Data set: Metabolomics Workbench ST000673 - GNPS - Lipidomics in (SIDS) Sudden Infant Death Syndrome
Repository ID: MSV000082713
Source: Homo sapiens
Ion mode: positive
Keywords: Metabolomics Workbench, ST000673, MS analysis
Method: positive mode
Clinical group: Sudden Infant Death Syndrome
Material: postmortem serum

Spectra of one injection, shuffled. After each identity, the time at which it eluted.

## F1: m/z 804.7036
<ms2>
<Peak Mz="184.0738" int="5"/>
<Peak Mz="505.4266" int="3" assignment="C32H57O4+"/>
<Peak Mz="507.4417" int="7" assignment="C32H59O4+"/>
<Peak Mz="509.4558" int="6" assignment="C32H61O4+"/>
<Peak Mz="522.5211" int="8"/>
<Peak Mz="531.4374" int="3"/>
<Peak Mz="533.4489" int="3"/>
<Peak Mz="540.5386" int="3" assignment="C34H70NO3+"/>
<Peak Mz="547.4712" int="18" assignment="C35H63O4+"/>
<Peak Mz="559.4747" int="6" assignment="C36H63O4+"/>
<Peak Mz="561.4910" int="3" assignment="C36H65O4+"/>
<Peak Mz="575.5033" int="4" assignment="C37H67O4+"/>
<Peak Mz="587.4989" int="5"/>
<Peak Mz="804.7015" int="100" assignment="C50H94NO6+ (precursor)"/>
</ms2>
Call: Level 3: TG 47:3 | C50H90O6 | [M+NH4]+. Retention 9.8 min.

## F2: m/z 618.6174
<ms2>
<Peak Mz="236.2394" int="3"/>
<Peak Mz="238.2539" int="1" assignment="C16H32N+"/>
<Peak Mz="250.2531" int="10" assignment="C17H32N+"/>
<Peak Mz="252.2696" int="2" assignment="C17H34N+"/>
<Peak Mz="254.2439" int="1"/>
<Peak Mz="264.2678" int="28" assignment="C18H34N+"/>
<Peak Mz="268.2647" int="2" assignment="C17H34NO+"/>
<Peak Mz="282.2809" int="3" assignment="C18H36NO+"/>
<Peak Mz="371.3573" int="1"/>
<Peak Mz="588.5960" int="1"/>
<Peak Mz="588.6138" int="1"/>
<Peak Mz="600.6018" int="5"/>
<Peak Mz="600.6241" int="2"/>
<Peak Mz="618.6191" int="100" assignment="C41H80NO2+ (precursor)"/>
</ms2>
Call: The ion is C41H80NO2+. Confidence 1.00. Retention 8.7 min.

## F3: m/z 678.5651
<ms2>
<Peak Mz="59.0636" int="3"/>
<Peak Mz="317.2478" int="3" assignment="C21H33O2+"/>
<Peak Mz="379.2841" int="16" assignment="C23H39O4+"/>
<Peak Mz="381.2993" int="16" assignment="C23H41O4+"/>
<Peak Mz="383.3141" int="23" assignment="C23H43O4+"/>
<Peak Mz="461.3600" int="18"/>
<Peak Mz="489.3970" int="5" assignment="C31H53O4+"/>
<Peak Mz="517.4231" int="17" assignment="C33H57O4+"/>
<Peak Mz="580.5372" int="3"/>
<Peak Mz="601.5213" int="9" assignment="C39H69O4+ loss of C2H7NO2"/>
<Peak Mz="618.1714" int="6"/>
<Peak Mz="643.5244" int="3"/>
<Peak Mz="661.5392" int="7" assignment="C41H73O6+ loss of NH3"/>
<Peak Mz="678.5662" int="100" assignment="C41H76NO6+ (precursor)"/>
</ms2>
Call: Level 3: TG 38:3 | C41H72O6 | [M+NH4]+. Retention 8.1 min.

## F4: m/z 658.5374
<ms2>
<Peak Mz="293.2256" int="6" assignment="C22H29+"/>
<Peak Mz="311.2392" int="11"/>
<Peak Mz="313.2760" int="100" assignment="C22H35N+•"/>
<Peak Mz="385.2740" int="15" assignment="C25H37O3+"/>
<Peak Mz="623.5063" int="35" assignment="C41H67O4+ loss of H2O + NH3"/>
<Peak Mz="641.5154" int="28" assignment="C41H69O5+ loss of NH3"/>
<Peak Mz="658.5380" int="100" assignment="C41H72NO5+ (precursor)"/>
</ms2>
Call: The ion is C41H72NO5+. Class: Glycerolipids. Confidence 1.00. Retention 7.4 min.

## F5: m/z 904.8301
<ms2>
<Peak Mz="74.0980" int="2"/>
<Peak Mz="601.5239" int="1"/>
<Peak Mz="602.5224" int="5"/>
<Peak Mz="603.5250" int="13" assignment="C38H69NO4+•"/>
<Peak Mz="604.5303" int="18" assignment="C38H70NO4+"/>
<Peak Mz="605.5371" int="16" assignment="C38H71NO4+•"/>
<Peak Mz="606.5432" int="8" assignment="C38H72NO4+"/>
<Peak Mz="607.5488" int="6"/>
<Peak Mz="647.5023" int="2"/>
<Peak Mz="886.8486" int="1"/>
<Peak Mz="887.7872" int="5"/>
<Peak Mz="904.8172" int="100"/>
</ms2>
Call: The ion is C57H110NO6+. Confidence 0.94. Retention 10.3 min.

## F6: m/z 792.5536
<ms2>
<Peak Mz="184.0734" int="20" assignment="C5H15NO4P+"/>
<Peak Mz="651.5352" int="100" assignment="C43H71O4+"/>
</ms2>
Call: The ion is C45H79NO8P+. Confidence 0.99. Retention 6.9 min.

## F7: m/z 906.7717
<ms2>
<Peak Mz="184.0747" int="27"/>
<Peak Mz="277.2187" int="8"/>
<Peak Mz="491.3736" int="31" assignment="C30H51O5+"/>
<Peak Mz="493.3869" int="10" assignment="C30H53O5+"/>
<Peak Mz="507.4047" int="6" assignment="C31H55O5+"/>
<Peak Mz="577.5172" int="84" assignment="C37H69O4+"/>
<Peak Mz="589.4836" int="59" assignment="C37H65O5+"/>
<Peak Mz="615.4984" int="93"/>
<Peak Mz="747.6150" int="51" assignment="C46H83O7+"/>
<Peak Mz="819.7125" int="6"/>
<Peak Mz="837.6735" int="5"/>
<Peak Mz="853.7357" int="14"/>
<Peak Mz="871.7406" int="100" assignment="C55H99O7+ loss of H2O + NH3"/>
<Peak Mz="889.7509" int="5" assignment="C55H101O8+ loss of NH3"/>
</ms2>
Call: Ion formula probably C55H104NO8+. Retention 8.8 min.

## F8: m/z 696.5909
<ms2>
<Peak Mz="293.2116" int="10" assignment="C18H29O3+"/>
<Peak Mz="310.3084" int="3"/>
<Peak Mz="311.2218" int="14" assignment="C18H31O4+"/>
<Peak Mz="369.3516" int="100" assignment="C27H45+"/>
<Peak Mz="370.3600" int="5"/>
<Peak Mz="439.3795" int="12" assignment="C27H51O4+"/>
<Peak Mz="479.4181" int="4"/>
<Peak Mz="579.5353" int="4"/>
<Peak Mz="581.5398" int="31"/>
<Peak Mz="652.6646" int="3"/>
<Peak Mz="660.6688" int="5"/>
<Peak Mz="678.6761" int="39"/>
<Peak Mz="679.5674" int="5" assignment="C45H75O4+ loss of NH3"/>
</ms2>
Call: The ion is C45H78NO4+. Confidence 0.96. Retention 9.0 min.

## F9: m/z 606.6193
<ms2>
<Peak Mz="266.2841" int="16" assignment="C18H36N+"/>
<Peak Mz="284.2948" int="3" assignment="C18H38NO+"/>
<Peak Mz="340.3561" int="7" assignment="C22H46NO+"/>
<Peak Mz="588.6071" int="19" assignment="C40H78NO+ loss of H2O"/>
<Peak Mz="589.5816" int="1"/>
<Peak Mz="606.6154" int="100" assignment="C40H80NO2+ (precursor)"/>
</ms2>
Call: The ion is C40H80NO2+. Confidence 1.00. Retention 8.6 min.

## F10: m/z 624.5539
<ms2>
<Peak Mz="325.2673" int="12"/>
<Peak Mz="327.2905" int="57" assignment="C20H39O3+"/>
<Peak Mz="337.2737" int="45" assignment="C21H37O3+"/>
<Peak Mz="339.2832" int="5"/>
<Peak Mz="589.5149" int="100"/>
<Peak Mz="607.5281" int="12" assignment="C38H71O5+ loss of NH3"/>
<Peak Mz="607.6306" int="3"/>
</ms2>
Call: Fragments are those of a diacylglycerol. Mass fits DG 17:0_18:2, C38H70O5, as [M+NH4]+. Retention 7.8 min.

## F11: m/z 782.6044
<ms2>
<Peak Mz="184.0737" int="100" assignment="C5H15NO4P+"/>
<Peak Mz="362.2801" int="5" assignment="C19H41NO3P+"/>
<Peak Mz="577.5176" int="5" assignment="C37H69O4+"/>
<Peak Mz="599.4987" int="17"/>
<Peak Mz="641.5873" int="93" assignment="C43H77O3+"/>
<Peak Mz="723.4934" int="27"/>
<Peak Mz="723.5482" int="10"/>
</ms2>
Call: Level 4: C45H85NO7P+. Retention 7.8 min.

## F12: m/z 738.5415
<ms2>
<Peak Mz="133.1030" int="1"/>
<Peak Mz="145.0977" int="1"/>
<Peak Mz="159.1124" int="1"/>
<Peak Mz="184.0724" int="2" assignment="C5H15NO4P+"/>
<Peak Mz="186.0799" int="1"/>
<Peak Mz="203.1793" int="2" assignment="C15H23+"/>
<Peak Mz="269.2275" int="1"/>
<Peak Mz="293.2833" int="1" assignment="C20H37O+"/>
<Peak Mz="361.2754" int="23" assignment="C23H37O3+"/>
<Peak Mz="378.2802" int="21" assignment="C26H36NO+"/>
<Peak Mz="484.2788" int="3"/>
<Peak Mz="580.5383" int="1"/>
<Peak Mz="597.5298" int="9"/>
<Peak Mz="738.5422" int="100" assignment="C42H77NO7P+ (precursor)"/>
</ms2>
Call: The ion is C42H77NO7P+. Class: Glycerophospholipids. Confidence 1.00. Retention 6.9 min.

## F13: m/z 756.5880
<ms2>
<Peak Mz="322.3510" int="1"/>
<Peak Mz="335.3325" int="2" assignment="C23H43O+"/>
<Peak Mz="337.2745" int="38" assignment="C21H37O3+"/>
<Peak Mz="365.3052" int="2" assignment="C23H41O3+"/>
<Peak Mz="420.3248" int="22" assignment="C22H47NO4P+"/>
<Peak Mz="460.2774" int="2"/>
<Peak Mz="597.5607" int="1"/>
<Peak Mz="615.5701" int="13" assignment="C41H75O3+"/>
<Peak Mz="738.5746" int="2"/>
<Peak Mz="756.5894" int="100" assignment="C43H83NO7P+ (precursor)"/>
</ms2>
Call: Likely formula C43H82NO7P ([M+H]+, ion C43H83NO7P+). Confidence 0.99. Retention 7.9 min.

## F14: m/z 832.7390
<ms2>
<Peak Mz="88.1129" int="51" assignment="C5H14N+"/>
<Peak Mz="184.0724" int="40" assignment="C9H12O4+•"/>
<Peak Mz="185.0765" int="5"/>
<Peak Mz="186.0787" int="6"/>
<Peak Mz="521.4564" int="100" assignment="C33H61O4+"/>
<Peak Mz="523.4677" int="13"/>
<Peak Mz="549.4843" int="15"/>
<Peak Mz="575.5079" int="5"/>
<Peak Mz="601.5141" int="14"/>
<Peak Mz="627.5367" int="5"/>
<Peak Mz="649.5117" int="11"/>
<Peak Mz="759.5723" int="12"/>
<Peak Mz="773.4966" int="21"/>
<Peak Mz="815.6696" int="22"/>
</ms2>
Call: Formula only (level 4): ion C52H98NO6+; adduct uncertain. Retention 9.4 min.

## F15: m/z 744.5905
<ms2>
<Peak Mz="121.1010" int="2" assignment="C9H13+"/>
<Peak Mz="163.1483" int="2" assignment="C12H19+"/>
<Peak Mz="184.0747" int="11" assignment="C12H10NO+"/>
<Peak Mz="197.0793" int="15"/>
<Peak Mz="313.2955" int="2"/>
<Peak Mz="369.3471" int="10"/>
<Peak Mz="603.5182" int="3"/>
<Peak Mz="603.5741" int="3" assignment="C40H75O3+"/>
<Peak Mz="629.5554" int="4"/>
<Peak Mz="645.4976" int="2" assignment="C40H70O4P+ loss of C2H13NO3"/>
<Peak Mz="709.5469" int="4"/>
<Peak Mz="727.5617" int="20" assignment="C42H80O7P+ loss of NH3"/>
<Peak Mz="727.6243" int="2"/>
<Peak Mz="744.5883" int="100" assignment="C42H83NO7P+ (precursor)"/>
</ms2>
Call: Level 4: C42H83NO7P+. Retention 8.9 min.

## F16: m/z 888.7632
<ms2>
<Peak Mz="179.1427" int="3" assignment="C12H19O+"/>
<Peak Mz="277.2157" int="7" assignment="C18H29O2+"/>
<Peak Mz="543.4399" int="8" assignment="C35H59O4+"/>
<Peak Mz="567.4422" int="2"/>
<Peak Mz="575.5027" int="3" assignment="C37H67O4+"/>
<Peak Mz="577.5187" int="30" assignment="C37H69O4+"/>
<Peak Mz="589.4819" int="36" assignment="C37H65O5+"/>
<Peak Mz="591.4960" int="16" assignment="C37H67O5+"/>
<Peak Mz="601.5163" int="13" assignment="C39H69O4+"/>
<Peak Mz="603.5345" int="3"/>
<Peak Mz="615.4973" int="37" assignment="C39H67O5+"/>
<Peak Mz="647.5052" int="4"/>
<Peak Mz="871.7375" int="66" assignment="C55H99O7+ loss of NH3"/>
<Peak Mz="888.7531" int="100"/>
</ms2>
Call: Likely formula C55H98O7 ([M+NH4]+, ion C55H102NO7+). Confidence 0.99. Retention 9.4 min.

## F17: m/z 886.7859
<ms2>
<Peak Mz="88.1135" int="3"/>
<Peak Mz="575.5034" int="100" assignment="C37H67O4+"/>
<Peak Mz="577.5198" int="7" assignment="C37H69O4+"/>
<Peak Mz="613.4828" int="5"/>
<Peak Mz="869.7239" int="23"/>
</ms2>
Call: Likely formula C56H100O6 ([M+NH4]+, ion C56H104NO6+). Confidence 0.99. Retention 9.7 min.

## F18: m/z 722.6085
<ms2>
<Peak Mz="301.2174" int="5" assignment="C20H29O2+"/>
<Peak Mz="319.2268" int="8" assignment="C20H31O3+"/>
<Peak Mz="369.3521" int="100" assignment="C27H45+"/>
<Peak Mz="605.6035" int="5" assignment="C44H77+"/>
<Peak Mz="687.5712" int="13" assignment="C47H75O3+ loss of H2O + NH3"/>
<Peak Mz="722.6049" int="46" assignment="C47H80NO4+ (precursor)"/>
</ms2>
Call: Lipid CE 20:4;O2 (C47H76O4, [M+NH4]+); chains and positions are not fixed. Confidence 0.93. Retention 8.5 min.

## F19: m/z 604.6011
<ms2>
<Peak Mz="224.2345" int="1"/>
<Peak Mz="236.2365" int="12" assignment="C16H30N+"/>
<Peak Mz="250.2558" int="1"/>
<Peak Mz="252.2669" int="2"/>
<Peak Mz="254.2484" int="2" assignment="C16H32NO+"/>
<Peak Mz="264.2684" int="33" assignment="C18H34N+"/>
<Peak Mz="282.2797" int="4" assignment="C18H36NO+"/>
<Peak Mz="574.5973" int="2"/>
<Peak Mz="586.5941" int="7" assignment="C40H76NO+ loss of H2O"/>
<Peak Mz="604.6011" int="100" assignment="C40H78NO2+ (precursor)"/>
</ms2>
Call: The ion is C40H78NO2+. Confidence 0.99. Retention 8.4 min.

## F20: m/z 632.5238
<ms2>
<Peak Mz="91.0630" int="3"/>
<Peak Mz="119.0861" int="2"/>
<Peak Mz="159.1158" int="3"/>
<Peak Mz="261.2196" int="15"/>
<Peak Mz="263.2337" int="3"/>
<Peak Mz="317.2368" int="4"/>
<Peak Mz="335.2604" int="43" assignment="C24H33N+•"/>
<Peak Mz="337.2748" int="70" assignment="C21H37O3+"/>
<Peak Mz="339.2893" int="4" assignment="C21H39O3+"/>
<Peak Mz="363.2447" int="2"/>
<Peak Mz="531.4155" int="4"/>
<Peak Mz="597.4866" int="63" assignment="C39H65O4+ loss of H2O + NH3"/>
<Peak Mz="615.4934" int="69"/>
<Peak Mz="632.5252" int="100" assignment="C39H70NO5+ (precursor)"/>
</ms2>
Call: The ion is C39H70NO5+. Confidence 1.00. Retention 6.9 min.

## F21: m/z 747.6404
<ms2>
<Peak Mz="59.0624" int="17"/>
<Peak Mz="88.1123" int="100" assignment="C5H14N+"/>
<Peak Mz="89.1145" int="28"/>
<Peak Mz="102.1272" int="12" assignment="C6H16N+"/>
<Peak Mz="184.0719" int="60"/>
<Peak Mz="185.0753" int="16"/>
<Peak Mz="186.0805" int="10"/>
<Peak Mz="640.5962" int="11"/>
<Peak Mz="640.6248" int="13"/>
<Peak Mz="641.6281" int="17"/>
<Peak Mz="681.6113" int="24"/>
<Peak Mz="687.6213" int="12"/>
<Peak Mz="711.5674" int="18"/>
<Peak Mz="741.6139" int="36"/>
</ms2>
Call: Level 3: SM 37:0;O2 | C42H87N2O6P | [M+H]+. Only the total of carbons and double bonds is known. Retention 9.2 min.

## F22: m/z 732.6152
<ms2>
<Peak Mz="133.0859" int="2"/>
<Peak Mz="184.0736" int="18" assignment="C9H12O4+•"/>
<Peak Mz="411.3494" int="7"/>
<Peak Mz="489.3961" int="2" assignment="C31H53O4+"/>
<Peak Mz="491.4115" int="6" assignment="C31H55O4+"/>
<Peak Mz="521.4625" int="2"/>
<Peak Mz="545.4485" int="2"/>
<Peak Mz="547.3338" int="8"/>
<Peak Mz="547.4657" int="2"/>
<Peak Mz="573.4932" int="2"/>
<Peak Mz="599.5007" int="2" assignment="C39H67O4+"/>
<Peak Mz="647.5588" int="3" assignment="C41H75O5+ loss of C4H7NO"/>
<Peak Mz="715.5936" int="2"/>
<Peak Mz="732.6055" int="100" assignment="C45H82NO6+ (precursor)"/>
</ms2>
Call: Formula only (level 4): ion C45H82NO6+; adduct uncertain. Retention 8.8 min.

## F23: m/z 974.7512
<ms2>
<Peak Mz="264.2681" int="9" assignment="C18H34N+"/>
<Peak Mz="614.6223" int="13" assignment="C42H80NO+"/>
<Peak Mz="632.6321" int="65" assignment="C42H82NO2+"/>
<Peak Mz="650.6437" int="11" assignment="C42H84NO3+"/>
<Peak Mz="914.6318" int="3"/>
<Peak Mz="916.6768" int="4" assignment="C50H94NO13+ loss of C4H10"/>
<Peak Mz="956.7405" int="82" assignment="C54H102NO12+ loss of H2O"/>
<Peak Mz="957.6028" int="4"/>
<Peak Mz="974.7484" int="100" assignment="C54H104NO13+ (precursor)"/>
</ms2>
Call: Likely formula C54H103NO13 ([M+H]+, ion C54H104NO13+). Confidence 0.99. Retention 8.1 min.

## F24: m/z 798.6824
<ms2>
<Peak Mz="184.0726" int="21" assignment="C9H12O4+•"/>
<Peak Mz="250.2532" int="4" assignment="C17H32N+"/>
<Peak Mz="264.2677" int="17" assignment="C18H34N+"/>
<Peak Mz="600.6039" int="13"/>
<Peak Mz="618.6135" int="43" assignment="C45H78+•"/>
<Peak Mz="636.6249" int="10"/>
<Peak Mz="780.6683" int="100" assignment="C47H90NO7+ loss of H2O"/>
<Peak Mz="787.6592" int="4"/>
</ms2>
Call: Likely formula C47H91NO8 ([M+H]+, ion C47H92NO8+). Confidence 0.99. Retention 8.2 min.

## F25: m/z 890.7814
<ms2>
<Peak Mz="337.2747" int="4"/>
<Peak Mz="545.4558" int="40" assignment="C35H61O4+"/>
<Peak Mz="569.4562" int="7"/>
<Peak Mz="575.5036" int="5" assignment="C37H67O4+"/>
<Peak Mz="577.5193" int="18" assignment="C37H69O4+"/>
<Peak Mz="591.4986" int="100" assignment="C37H67O5+"/>
<Peak Mz="593.4576" int="4"/>
<Peak Mz="595.4727" int="5"/>
<Peak Mz="603.5355" int="43" assignment="C39H71O4+"/>
<Peak Mz="617.5126" int="39" assignment="C39H69O5+"/>
<Peak Mz="623.5008" int="4"/>
<Peak Mz="645.4892" int="6"/>
<Peak Mz="647.5046" int="10"/>
<Peak Mz="873.7464" int="32"/>
</ms2>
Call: The ion is C55H104NO7+. Confidence 0.99. Retention 9.6 min.

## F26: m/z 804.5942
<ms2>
<Peak Mz="184.0729" int="5" assignment="C5H15NO4P+"/>
<Peak Mz="185.0765" int="1"/>
<Peak Mz="385.2733" int="20"/>
<Peak Mz="420.3240" int="10"/>
<Peak Mz="508.2861" int="1"/>
<Peak Mz="621.4855" int="2"/>
<Peak Mz="663.5682" int="6"/>
<Peak Mz="745.4753" int="2"/>
<Peak Mz="746.6057" int="7"/>
<Peak Mz="761.5444" int="1" assignment="C45H78O7P+ loss of C2H5N"/>
<Peak Mz="786.5892" int="2"/>
<Peak Mz="799.6686" int="1"/>
<Peak Mz="800.6678" int="1"/>
<Peak Mz="804.5860" int="100" assignment="C47H83NO7P+ (precursor)"/>
</ms2>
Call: The ion is C47H83NO7P+. Class: Glycerophospholipids. Confidence 0.95. Retention 7.8 min.

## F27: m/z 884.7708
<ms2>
<Peak Mz="88.1145" int="11"/>
<Peak Mz="184.0724" int="6"/>
<Peak Mz="573.4874" int="100" assignment="C37H65O4+"/>
<Peak Mz="575.5027" int="32" assignment="C37H67O4+"/>
<Peak Mz="597.4829" int="3"/>
<Peak Mz="601.5174" int="14" assignment="C39H69O4+"/>
<Peak Mz="625.5152" int="10"/>
<Peak Mz="867.7041" int="27"/>
</ms2>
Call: The ion is C56H102NO6+. Confidence 0.99. Retention 9.5 min.

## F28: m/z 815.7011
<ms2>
<Peak Mz="125.0006" int="3" assignment="C2H6O4P+"/>
<Peak Mz="184.0730" int="35" assignment="C5H15NO4P+"/>
<Peak Mz="797.6888" int="8" assignment="C47H94N2O5P+ loss of H2O"/>
<Peak Mz="813.0888" int="3"/>
<Peak Mz="815.6966" int="100" assignment="C47H96N2O6P+ (precursor)"/>
</ms2>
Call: sphingomyelin; SM 42:1;O2; C47H95N2O6P; [M+H]+. Retention 8.5 min.
